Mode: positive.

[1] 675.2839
70.0658 : 1000 [C4H8N+]; 332.1449 : 724 [C13H22N3O7+]; 675.2847 : 178 [precursor]; 185.0921 : 174 [C8H13N2O3+]; 235.0923 : 171 [C8H15N2O6+]; 72.0814 : 170 [C4H10N+]; 157.0972 : 149 [C7H13N2O2+]; 245.0764 : 117 [C9H13N2O6+]; 199.0714 : 84 [C8H11N2O4+]; 227.0661 : 66 [C9H11N2O5+]; 217.0820 : 63 [C8H13N2O5+]; 84.0450 : 61 [C4H6NO+]; 148.0604 : 52 [C5H10NO4+]; 116.0709 : 50 [C5H10NO2+]; 181.0604 : 45 [C8H9N2O3+]; 102.0553 : 42 [C4H8NO2+]
Result: Likely formula C27H42N6O14 ([M+H]+, ion C27H43N6O14+). Confidence 0.91. Energy setting: 30.
Ranked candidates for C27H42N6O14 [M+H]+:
  CC(C)C(NC(=O)C(CC(=O)O)NC(=O)C(N)CCC(=O)O)C(=O)N1CCCC1C(=O)NC(CO)C(=O)NC(CCC(=O)O)C(=O)O (in silico) 10%
  not listed 90%

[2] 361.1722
133.0608 : 1000 [C4H9N2O3+]; 244.0926 : 945 [C9H14N3O5+]; 72.0814 : 378 [C4H10N+]; 84.0449 : 351 [C4H6NO+]; 361.1718 : 300 [precursor]; 70.0294 : 270 [C3H4NO+]; 129.0659 : 248 [C5H9N2O2+]; 86.0969 : 180 [C5H12N+]; 183.1127 : 177 [C9H15N2O2+]; 87.0558 : 156 [C3H7N2O+]; 229.1182 : 138 [C10H17N2O4+]; 201.1233 : 136 [C9H17N2O3+]; 344.1447 : 133 [C14H22N3O7+ loss of NH3]; 326.1340 : 128 [C14H20N3O6+ loss of H2O + NH3]; 216.0976 : 127 [C8H14N3O4+]; 70.0657 : 115 [C4H8N+]; 280.1292 : 99 [C13H18N3O4+ loss of CH7NO3]; 343.1609 : 96 [C14H23N4O6+ loss of H2O]
Result: Likely formula C14H24N4O7 ([M+H]+, ion C14H25N4O7+). Confidence 0.96. Energy setting: 30.

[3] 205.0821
134.0447 : 1000 [C4H8NO4+ loss of C3H5NO]; 88.0398 : 257 [C3H6NO2+]; 116.0344 : 123 [C4H6NO3+ loss of C3H7NO2]; 205.0818 : 106 [precursor]; 124.0394 : 89 [C6H6NO2+ loss of CH7NO3]; 90.0554 : 85 [C3H8NO2+]; 74.0243 : 77 [C2H4NO2+]; 159.0764 : 58 [C6H11N2O3+ loss of CH2O2]; 170.0448 : 47 [C7H8NO4+ loss of H2O + NH3]; 187.0712 : 46 [C7H11N2O4+ loss of H2O]; 141.0657 : 40 [C6H9N2O2+ loss of CH2O2 + H2O]
Result: Likely formula C7H12N2O5 ([M+H]+, ion C7H13N2O5+). Likely class: Carboxylic acids and derivatives. Confidence 0.98. Energy setting: 30.
Ranked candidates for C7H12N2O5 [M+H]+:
  Ala-asp, CC(N)C(=O)NC(CC(=O)O)C(=O)O 28%
  not listed 72%

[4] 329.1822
129.1023 : 1000 [C6H13N2O+]; 329.1818 : 705 [precursor]; 84.0813 : 365 [C5H10N+]; 240.1341 : 302 [C11H18N3O3+ loss of C3H7NO2]; 222.1236 : 92 [C11H16N3O2+]; 84.0450 : 86 [C4H6NO+]; 258.1447 : 76 [C11H20N3O4+ loss of C3H5NO]; 70.0658 : 66 [C4H8N+]; 223.1078 : 51 [C11H15N2O3+]
Result: Composition C14H25N4O5+; not identified further. Confidence 1.00. Energy setting: 30.

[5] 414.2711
414.2705 : 1000 [precursor]; 84.0813 : 643 [C5H10N+]; 70.0657 : 424 [C4H8N+]; 129.1022 : 384 [C6H13N2O+]; 141.1021 : 312 [C7H13N2O+]; 316.1498 : 235; 299.2073 : 171 [C14H27N4O3+]; 72.0813 : 165 [C4H10N+]; 159.1127 : 147 [C7H15N2O2+]; 116.0707 : 144 [C5H10NO2+]; 187.1074 : 116 [C8H15N2O3+]; 148.0603 : 110 [C5H10NO4+]; 183.1490 : 102 [C10H19N2O+]; 110.0716 : 101 [C5H8N3+]; 169.0970 : 98 [C8H13N2O2+]; 215.1387 : 91 [C10H19N2O3+]; 281.1974 : 82 [C14H25N4O2+]; 169.1335 : 72 [C9H17N2O+]
Result: Likely formula C19H35N5O5 ([M+H]+, ion C19H36N5O5+). Confidence 0.94. Energy setting: 30.
Ranked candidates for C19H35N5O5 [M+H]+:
  CC(NC(=O)C(N)CCCCN)C(=O)NC(C(=O)N1CCCC1C(=O)O)C(C)C (in silico) 17%
  not listed 83%

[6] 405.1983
70.0657 : 1000 [C4H8N+]; 217.0818 : 975 [C8H13N2O5+]; 217.1181 : 960 [C9H17N2O4+]; 72.0814 : 943 [C4H10N+]; 143.1178 : 921 [C7H15N2O+]; 171.1126 : 591 [C8H15N2O2+]; 235.0922 : 456 [C8H15N2O6+]; 106.0502 : 430 [C3H8NO3+]; 86.0969 : 319 [C5H12N+]; 300.1547 : 261 [C13H22N3O5+]; 84.0449 : 202 [C4H6NO+]; 405.1973 : 179 [precursor]; 102.0552 : 165 [C4H8NO2+]; 199.0714 : 163 [C8H11N2O4+]; 229.1183 : 142 [C10H17N2O4+]; 116.0708 : 134 [C5H10NO2+]; 298.6783 : 123; 400.2298 : 117
Result: Likely formula C16H28N4O8 ([M+H]+, ion C16H29N4O8+). Confidence 0.98. Energy setting: 30.

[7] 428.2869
70.0658 : 1000 [C4H8N+]; 428.2867 : 784 [precursor]; 129.1024 : 646 [C6H13N2O+]; 187.1077 : 522 [C8H15N2O3+]; 84.0814 : 310 [C5H10N+]; 244.1655 : 165 [C11H22N3O3+]; 226.1549 : 154 [C11H20N3O2+]; 141.1023 : 134 [C7H13N2O+]; 260.1969 : 120 [C12H26N3O3+]; 86.0970 : 114 [C5H12N+]; 147.1128 : 85 [C6H15N2O2+]; 169.0971 : 80 [C8H13N2O2+]; 315.2020 : 55 [C14H27N4O4+]; 357.2492 : 55 [C17H33N4O4+ loss of C3H5NO]; 255.1454 : 43 [C11H19N4O3+]; 175.1191 : 42 [C6H15N4O2+]
Result: Likely formula C20H37N5O5 ([M+H]+, ion C20H38N5O5+). Confidence 0.96. Energy setting: 30.

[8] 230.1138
70.0658 : 1000 [C4H8N+]; 230.1136 : 210 [precursor]; 213.0871 : 98 [C9H13N2O4+ loss of NH3]; 133.0609 : 73 [C4H9N2O3+ loss of C5H7NO]
Result: Composition C9H16N3O4+; not identified further. Possibly formed in the source. Confidence 1.00. Energy setting: 30.

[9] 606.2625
606.2609 : 1000 [precursor]; 217.0816 : 993 [C8H13N2O5+]; 102.0552 : 677 [C4H8NO2+]; 245.0763 : 674 [C9H13N2O6+]; 203.1023 : 644 [C8H15N2O4+]; 376.1707 : 558 [C15H26N3O8+]; 84.0448 : 535 [C4H6NO+]; 475.1664 : 452 [C18H27N4O11+]; 140.0704 : 362 [C7H10NO2+]; 70.0293 : 356 [C3H4NO+]; 231.0971 : 338 [C9H15N2O5+]; 86.0969 : 338 [C5H12N+]; 74.0606 : 329 [C3H8NO+]; 130.0498 : 267 [C5H8NO3+]; 168.0652 : 225 [C8H10NO3+]; 182.0444 : 222 [C8H8NO4+]; 199.0710 : 219 [C8H11N2O4+]; 70.0657 : 203 [C4H8N+]
Result: Likely formula C24H39N5O13 ([M+H]+, ion C24H40N5O13+). Confidence 0.94. Energy setting: 30.

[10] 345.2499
129.1023 : 1000 [C6H13N2O+]; 345.2492 : 780 [precursor]; 84.0813 : 753 [C5H10N+]; 72.0814 : 126 [C4H10N+]; 183.1490 : 108 [C10H19N2O+]; 228.1705 : 100 [C11H22N3O2+]; 101.1077 : 60 [C5H13N2+]; 217.1547 : 40 [C10H21N2O3+]
Result: Likely formula C16H32N4O4 ([M+H]+, ion C16H33N4O4+). Confidence 0.97. Energy setting: 30.
Ranked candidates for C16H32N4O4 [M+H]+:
  Lys-Val-Val, CC(C)C(NC(=O)C(NC(=O)C(N)CCCCN)C(C)C)C(=O)O 30%
  Val-Lys-Val, CC(C)C(N)C(=O)NC(CCCCN)C(=O)NC(C(=O)O)C(C)C 4%
  not listed 66%

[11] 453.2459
110.0715 : 1000 [C5H8N3+]; 453.2451 : 848 [precursor]; 70.0657 : 493 [C4H8N+]; 435.2349 : 442 [C20H31N6O5+ loss of H2O]; 235.1189 : 422 [C11H15N4O2+]; 183.1490 : 233 [C10H19N2O+]; 330.1920 : 218; 338.1815 : 167; 156.0766 : 158 [C6H10N3O2+]; 253.1294 : 148 [C11H17N4O3+]; 86.0970 : 138 [C5H12N+]; 320.1721 : 102 [C15H22N5O3+]; 211.1439 : 101 [C11H19N2O2+]; 316.1868 : 90 [C14H26N3O5+]; 251.1498 : 62; 173.1285 : 62 [C8H17N2O2+]; 116.0706 : 46 [C5H10NO2+]; 217.1082 : 41
Result: Likely formula C20H32N6O6 ([M+H]+, ion C20H33N6O6+). Likely class: Polypeptides. Confidence 0.98. Energy setting: 30.

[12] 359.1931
359.1922 : 1000 [precursor]; 84.0813 : 317 [C5H10N+]; 129.1023 : 231 [C6H13N2O+]; 130.0863 : 208 [C6H12NO2+]; 147.1127 : 170 [C6H15N2O2+]; 140.0705 : 106 [C7H10NO2+]; 74.0607 : 54 [C3H8NO+]; 185.0921 : 42 [C8H13N2O3+]; 70.0658 : 40 [C4H8N+]; 86.0970 : 35 [C5H12N+]; 167.0813 : 28 [C8H11N2O2+]; 248.1600 : 26 [C10H22N3O4+]; 84.0449 : 23 [C4H6NO+]; 143.1178 : 23 [C7H15N2O+]; 341.1816 : 20 [C15H25N4O5+ loss of H2O]; 101.1077 : 19 [C5H13N2+]; 189.1598 : 18 [C9H21N2O2+]; 230.1499 : 18 [C10H20N3O3+]
Result: Composition C15H27N4O6+; not identified further. Confidence 0.97. Energy setting: 30.
Ranked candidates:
  Glu-Thr-Lys, CC(O)C(NC(=O)C(N)CCC(=O)O)C(=O)NC(CCCCN)C(=O)O as [M+H-H2O]+ 30%
  CC(O)C(NC(=O)C1CCC(=O)N1)C(=O)NC(CCCCN)C(=O)O as [M+H]+ 18%
  not listed 52%

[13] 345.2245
345.2243 : 1000 [precursor]; 70.0658 : 284 [C4H8N+]; 86.0970 : 255 [C5H12N+]; 175.1189 : 155 [C6H15N4O2+]; 225.1709 : 109 [C11H21N4O+]; 112.0872 : 89 [C5H10N3+]; 60.0563 : 78; 158.0924 : 72 [C6H12N3O2+]; 328.1975 : 61 [C14H26N5O4+ loss of NH3]; 129.1022 : 57 [C6H13N2O+]; 116.0707 : 50 [C5H10NO2+]; 84.0813 : 49 [C5H10N+]; 215.1138 : 48 [C8H15N4O3+]; 72.0814 : 44 [C4H10N+]; 157.1083 : 43 [C6H13N4O+]; 115.0868 : 38 [C5H11N2O+]; 183.1492 : 38 [C10H19N2O+]; 143.1179 : 29 [C7H15N2O+]
Result: Likely formula C14H28N6O4 ([M+H]+, ion C14H29N6O4+). Confidence 0.94. Energy setting: 30.

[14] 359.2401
359.2396 : 1000 [precursor]; 175.1187 : 422 [C6H15N4O2+]; 86.0969 : 323 [C5H12N+]; 70.0657 : 153 [C4H8N+]; 158.0923 : 123 [C6H12N3O2+]; 229.1292 : 109 [C9H17N4O3+]; 116.0707 : 91 [C5H10NO2+]; 60.0563 : 81; 157.1333 : 72 [C8H17N2O+]; 114.0663 : 65 [C4H8N3O+]; 246.1559 : 56 [C9H20N5O3+]; 185.1283 : 54 [C9H17N2O2+]; 112.0871 : 39 [C5H10N3+]; 129.1022 : 37 [C6H13N2O+]; 115.0867 : 33 [C5H11N2O+]; 84.0813 : 33 [C5H10N+]; 130.0973 : 31 [C5H12N3O+]; 342.2133 : 24 [C15H28N5O4+ loss of NH3]
Result: Likely formula C15H30N6O4 ([M+H]+, ion C15H31N6O4+). Confidence 0.96. Energy setting: 30.
Ranked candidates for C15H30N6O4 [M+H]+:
  alanylisoleucylarginine, CCC(C)C(NC(=O)C(C)N)C(=O)NC(CCCN=C(N)N)C(=O)O 9%
  alanylleucylarginine, CC(C)CC(NC(=O)C(C)N)C(=O)NC(CCCN=C(N)N)C(=O)O 5%
  leucylalanylarginine, CC(C)CC(N)C(=O)NC(C)C(=O)NC(CCCN=C(N)N)C(=O)O 3%
  not listed 83%

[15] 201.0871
184.0604 : 1000 [C8H10NO4+ loss of NH3]; 130.0500 : 611 [C5H8NO3+ loss of C3H5NO]; 84.0450 : 556 [C4H6NO+]; 201.0870 : 273 [precursor]; 102.0554 : 153 [C4H8NO2+ loss of C4H5NO2]; 155.0814 : 109 [C7H11N2O2+ loss of CH2O2]; 86.0970 : 100 [C5H12N+]; 156.0655 : 72 [C7H10NO3+ loss of CH3NO]; 142.0498 : 70 [C6H8NO3+ loss of C2H5NO]; 173.1287 : 57; 110.0602 : 55 [C6H8NO+ loss of C2H5NO3]; 90.0554 : 46 [C3H8NO2+]; 55.0185 : 46 [C3H3O+]; 114.0552 : 44 [C5H8NO2+ loss of C3H5NO2]; 128.0706 : 43 [C6H10NO2+ loss of C2H3NO2]
Result: Composition C8H13N2O4+; not identified further. Confidence 1.00. Energy setting: 30.

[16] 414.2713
414.2706 : 1000 [precursor]; 70.0657 : 380 [C4H8N+]; 244.1653 : 251 [C11H22N3O3+]; 301.1866 : 173 [C13H25N4O4+]; 84.0813 : 126 [C5H10N+]; 127.0866 : 114 [C6H11N2O+]; 129.1022 : 104 [C6H13N2O+]; 147.1126 : 96 [C6H15N2O2+]; 86.0969 : 95 [C5H12N+]; 226.1547 : 85 [C11H20N3O2+]; 155.0815 : 60 [C7H11N2O2+]; 130.0863 : 57 [C6H12NO2+]; 110.0715 : 27 [C5H8N3+]; 101.1077 : 26 [C5H13N2+]; 143.1179 : 23 [C7H15N2O+]; 244.1289 : 20 [C10H18N3O4+]; 156.0768 : 17 [C6H10N3O2+]
Result: Likely formula C19H35N5O5 ([M+H]+, ion C19H36N5O5+). Likely class: Polypeptides. Confidence 0.95. Energy setting: 30.

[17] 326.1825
110.0716 : 1000 [C5H8N3+]; 326.1819 : 429 [precursor]; 223.1552 : 216 [C11H19N4O+]; 251.1501 : 182 [C12H19N4O2+ loss of C2H5NO2]; 209.1396 : 131 [C10H17N4O+]; 85.0290 : 111 [C4H5O2+]; 237.1344 : 103 [C11H17N4O2+ loss of C3H7NO2]; 178.1337 : 102 [C10H16N3+]; 138.0662 : 73 [C6H8N3O+]; 86.0970 : 67 [C5H12N+]; 164.1183 : 61 [C9H14N3+]; 70.0658 : 58 [C4H8N+]; 86.0323 : 54; 136.0757 : 51 [C8H10NO+]; 195.0878 : 43 [C8H11N4O2+]
Result: Likely formula C14H23N5O4 ([M+H]+, ion C14H24N5O4+). Confidence 0.92. Energy setting: 30.

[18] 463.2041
86.0969 : 1000 [C5H12N+]; 245.0766 : 554 [C9H13N2O6+]; 217.0818 : 379 [C8H13N2O5+]; 219.1338 : 331 [C9H19N2O4+]; 102.0553 : 271 [C4H8NO2+]; 358.1604 : 205 [C15H24N3O7+]; 84.0449 : 148 [C4H6NO+]; 463.2028 : 140 [precursor]; 182.0446 : 118 [C8H8NO4+]; 70.0658 : 94 [C4H8N+]; 130.0498 : 69 [C5H8NO3+]; 199.0713 : 55 [C8H11N2O4+]; 201.1232 : 54 [C9H17N2O3+]; 313.1387 : 53 [C14H21N2O6+]; 330.1652 : 53; 70.0293 : 48 [C3H4NO+]; 445.1950 : 46; 228.0500 : 42 [C9H10NO6+]
Result: Likely formula C18H30N4O10 ([M+H]+, ion C18H31N4O10+). Confidence 0.98. Energy setting: 30.
Ranked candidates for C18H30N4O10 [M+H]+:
  CC(C)CC(NC(=O)C(CCC(=O)O)NC(=O)C(N)CC(=O)O)C(=O)NC(CO)C(=O)O (in silico) 6%
  CCC(C)C(NC(=O)C(CCC(=O)O)NC(=O)C(N)CC(=O)O)C(=O)NC(CO)C(=O)O (in silico) 4%
  not listed 90%

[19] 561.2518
217.1181 : 1000 [C9H17N2O4+]; 70.0657 : 830 [C4H8N+]; 561.2497 : 258 [precursor]; 159.0764 : 198 [C6H11N2O3+]; 131.0815 : 152 [C5H11N2O2+]; 345.1403 : 122; 216.0977 : 98 [C8H14N3O4+]; 187.0712 : 83 [C7H11N2O4+]; 102.0552 : 63 [C4H8NO2+]; 302.1496 : 44 [C16H20N3O3+]
Result: Likely formula C22H36N6O11 ([M+H]+, ion C22H37N6O11+). Likely class: Polypeptides. Confidence 0.97. Energy setting: 30.

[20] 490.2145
217.1179 : 1000 [C9H17N2O4+]; 70.0657 : 748 [C4H8N+]; 102.0552 : 166 [C4H8NO2+]; 490.2106 : 141 [precursor]; 86.0968 : 106 [C5H12N+]; 84.0448 : 76 [C4H6NO+]; 145.0605 : 73 [C5H9N2O3+]; 120.0655 : 55 [C4H10NO3+]; 133.0606 : 54 [C4H9N2O3+]; 117.0659 : 47 [C4H9N2O2+]; 199.1075 : 46 [C9H15N2O3+]
Result: Likely formula C19H31N5O10 ([M+H]+, ion C19H32N5O10+). Confidence 0.96. Energy setting: 30.

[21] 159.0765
130.0499 : 1000 [C5H8NO3+ loss of CH3N]; 84.0449 : 520 [C4H6NO+ loss of C2H5NO2]; 159.0763 : 508 [precursor]; 102.0553 : 203 [C4H8NO2+ loss of C2H3NO]; 56.0502 : 192 [C3H6N+]; 74.0606 : 147 [C3H8NO+ loss of C3H3NO2]; 69.0454 : 68 [C3H5N2+ loss of C3H6O3]; 113.0712 : 62 [C5H9N2O+ loss of CH2O2]; 114.0552 : 45 [C5H8NO2+ loss of CH3NO]
Result: Composition C6H11N2O3+; not identified further. Confidence 1.00. Co-elutes with scan 19, which gives this ion as a fragment: possibly formed in the source. Energy setting: 30.

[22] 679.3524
679.3510 : 1000 [precursor]; 110.0714 : 658 [C5H8N3+]; 155.0925 : 241 [C6H11N4O+]; 266.1244 : 216; 244.1287 : 213 [C10H18N3O4+]; 436.2297 : 170; 323.1454 : 158 [C12H23N2O8+]; 249.0977 : 150; 70.0657 : 135 [C4H8N+]; 288.1086 : 121; 408.2344 : 107 [C17H34N3O8+]; 305.1349 : 94 [C12H21N2O7+]; 147.0762 : 76 [C5H11N2O3+]; 86.0969 : 70 [C5H12N+]; 248.1138 : 51; 299.1706 : 47 [C12H27O8+]; 287.1247 : 43; 186.0872 : 39 [C7H12N3O3+]
Result: Likely formula C29H46N10O9 ([M+H]+, ion C29H47N10O9+). Likely class: Polypeptides. Confidence 1.00. Energy setting: 30.
Ranked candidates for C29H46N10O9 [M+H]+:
  CC(C)CC(NC(=O)CNC(=O)C(CCC(N)=O)NC(=O)C(N)Cc1cnc[nH]1)C(=O)N1CCCC1C(=O)NC(CCC(N)=O)C(=O)O 42%
  CCC(C)C(NC(=O)CNC(=O)C(CCC(N)=O)NC(=O)C(N)Cc1cnc[nH]1)C(=O)N1CCCC1C(=O)NC(CCC(N)=O)C(=O)O (in silico) 5%
  not listed 53%

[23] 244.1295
70.0657 : 1000 [C4H8N+]; 244.1289 : 658 [precursor]; 227.1024 : 531 [C10H15N2O4+ loss of NH3]; 209.0919 : 509 [C10H13N2O3+ loss of H2O + NH3]; 167.0814 : 245 [C8H11N2O2+ loss of C2H7NO2]; 139.0865 : 209 [C7H11N2O+]; 147.0763 : 169 [C5H11N2O3+ loss of C5H7NO]; 84.0813 : 154 [C5H10N+]; 129.1023 : 116 [C6H13N2O+]; 217.1335 : 78; 147.1127 : 75 [C6H15N2O2+ loss of C4H3NO2]; 130.0499 : 61 [C5H8NO3+]; 130.0862 : 49 [C6H12NO2+]; 88.0398 : 46 [C3H6NO2+]; 120.0809 : 42 [C8H10N+]
Result: Composition C10H18N3O4+; not identified further. Confidence 0.99. Energy setting: 30.
Ranked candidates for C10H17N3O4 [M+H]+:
  Pro-Gln, NC(=O)CCC(NC(=O)C1CCCN1)C(=O)O 17%
  NC(=O)C(CCC(=O)O)NC(=O)C1CCCN1 3%
  not listed 80%

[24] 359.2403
359.2398 : 1000 [precursor]; 175.1188 : 362 [C6H15N4O2+]; 86.0969 : 289 [C5H12N+]; 157.1335 : 193 [C8H17N2O+]; 70.0657 : 161 [C4H8N+]; 158.0923 : 89 [C6H12N3O2+]; 116.0708 : 79 [C5H10NO2+]; 129.1023 : 72 [C6H13N2O+]; 60.0563 : 68; 185.1283 : 56 [C9H17N2O2+]; 84.0813 : 45 [C5H10N+]; 271.1764 : 43 [C12H23N4O3+ loss of C3H8N2O]; 324.2028 : 35 [C15H26N5O3+ loss of H2O + NH3]; 112.0870 : 34 [C5H10N3+]; 156.1130 : 34 [C7H14N3O+]; 130.0974 : 32 [C5H12N3O+]; 115.0867 : 30 [C5H11N2O+]; 342.2130 : 26 [C15H28N5O4+ loss of NH3]
Result: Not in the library, but it fragments like leucylleucylarginine (CC(C)CC(N)C(=O)NC(CC(C)C)C(=O)NC(CCCN=C(N)N)C(=O)O) offset by -42.0470 = -C3H6. Likely C15H30N6O4, observed as [M+H]+. The scaffold is a hypothesis. Energy setting: 30.

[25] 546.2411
203.1025 : 1000 [C8H15N2O4+]; 70.0658 : 580 [C4H8N+]; 72.0814 : 173 [C4H10N+]; 245.0766 : 99 [C9H13N2O6+]; 199.0713 : 67 [C8H11N2O4+]; 227.0660 : 62 [C9H11N2O5+]; 344.1449 : 49 [C14H22N3O7+]; 181.0605 : 42 [C8H9N2O3+]; 217.0818 : 42 [C8H13N2O5+]; 546.2408 : 40 [precursor]
Result: Likely formula C22H35N5O11 ([M+H]+, ion C22H36N5O11+). Likely class: Polypeptides. Confidence 1.00. Energy setting: 30.
Ranked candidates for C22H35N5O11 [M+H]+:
  CC(C)C(NC(=O)C(CCC(=O)O)NC(=O)C(N)CC(=O)O)C(=O)N1CCCC1C(=O)NC(CO)C(=O)O (in silico) 13%
  not listed 87%

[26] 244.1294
70.0658 : 1000 [C4H8N+]; 244.1290 : 594 [precursor]; 147.0764 : 389 [C5H11N2O3+ loss of C5H7NO]; 84.0813 : 235 [C5H10N+]; 227.1025 : 217 [C10H15N2O4+ loss of NH3]; 209.0920 : 191 [C10H13N2O3+ loss of H2O + NH3]; 130.0500 : 149 [C5H8NO3+]; 129.1022 : 83 [C6H13N2O+]; 167.0816 : 74 [C8H11N2O2+ loss of C2H7NO2]; 139.0866 : 62 [C7H11N2O+]; 210.0957 : 62
Result: Composition C10H18N3O4+; not identified further. Possibly formed in the source. Confidence 1.00. Energy setting: 30.

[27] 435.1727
131.0816 : 1000 [C5H11N2O2+]; 259.0925 : 697 [C10H15N2O6+]; 84.0450 : 663 [C4H6NO+]; 159.0764 : 592 [C6H11N2O3+]; 102.0554 : 460 [C4H8NO2+]; 288.1190 : 457 [C11H18N3O6+]; 241.0817 : 350 [C10H13N2O5+]; 277.1030 : 317 [C10H17N2O7+]; 130.0500 : 301 [C5H8NO3+]; 435.1718 : 256 [precursor]; 148.0605 : 206 [C5H10NO4+]; 60.0451 : 167 [C2H6NO+]; 87.0559 : 133 [C3H7N2O+]; 70.0658 : 120 [C4H8N+]; 201.0871 : 73 [C8H13N2O4+]; 173.0922 : 69 [C7H13N2O3+]; 417.1622 : 59 [C16H25N4O9+ loss of H2O]; 213.0873 : 58 [C9H13N2O4+]
Result: Likely formula C16H26N4O10 ([M+H]+, ion C16H27N4O10+). Confidence 0.99. Energy setting: 30.
Ranked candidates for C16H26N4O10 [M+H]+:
  CC(NC(=O)C(N)CO)C(=O)NC(CCC(=O)O)C(=O)NC(CCC(=O)O)C(=O)O (in silico) 13%
  not listed 87%

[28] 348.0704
136.0616 : 1000 [C5H6N5+]; 348.0699 : 313 [precursor]; 201.0867 : 164; 173.0919 : 153; 102.0553 : 148; 72.0814 : 143; 148.0602 : 113; 84.0449 : 88; 155.0813 : 60; 215.1026 : 52; 130.0499 : 49; 98.9844 : 49 [H4O4P+]; 97.0287 : 46 [C5H5O2+]; 85.0288 : 41 [C4H5O2+]
Result: C10H14N5O7P, [M+H]+: 3'-AMP or an isomer (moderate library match). Nc1ncnc2c1ncn2C1OC(CO)C(OP(=O)(O)O)C1O The spectrum does not separate it from adenosine 5'-monophosphate (Nc1ncnc2c1ncn2C1OC(COP(=O)(O)O)C(O)C1O). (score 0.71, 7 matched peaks). Energy setting: 30.

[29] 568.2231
568.2225 : 1000 [precursor]; 324.1527 : 213 [C13H23N3NaO5+]; 439.1798 : 74 [C17H28N4NaO8+]; 70.0657 : 66 [C4H8N+]; 267.0587 : 62 [C9H12N2NaO6+]; 481.1899 : 62 [C19H30N4NaO9+ loss of C3H5NO2]; 237.1208 : 57 [C10H18N2NaO3+]; 550.2122 : 49 [C22H33N5NaO10+ loss of H2O]; 219.1103 : 43 [C10H16N2NaO2+]; 262.1521 : 36; 225.0844 : 33 [C8H14N2NaO4+]; 128.0319 : 33 [C3H7NNaO3+]; 306.1419 : 29; 110.0716 : 26 [C5H8N3+]; 352.1478 : 24 [C14H23N3NaO6+]; 463.1809 : 21 [C19H28N4NaO8+]; 551.1940 : 21; 138.0525 : 16 [C5H9NNaO2+]
Result: Likely formula C22H35N5O11 ([M+Na]+, ion C22H35N5NaO11+). Another ion of the same compound would help confirm this. Confidence 0.93. Energy setting: 30.
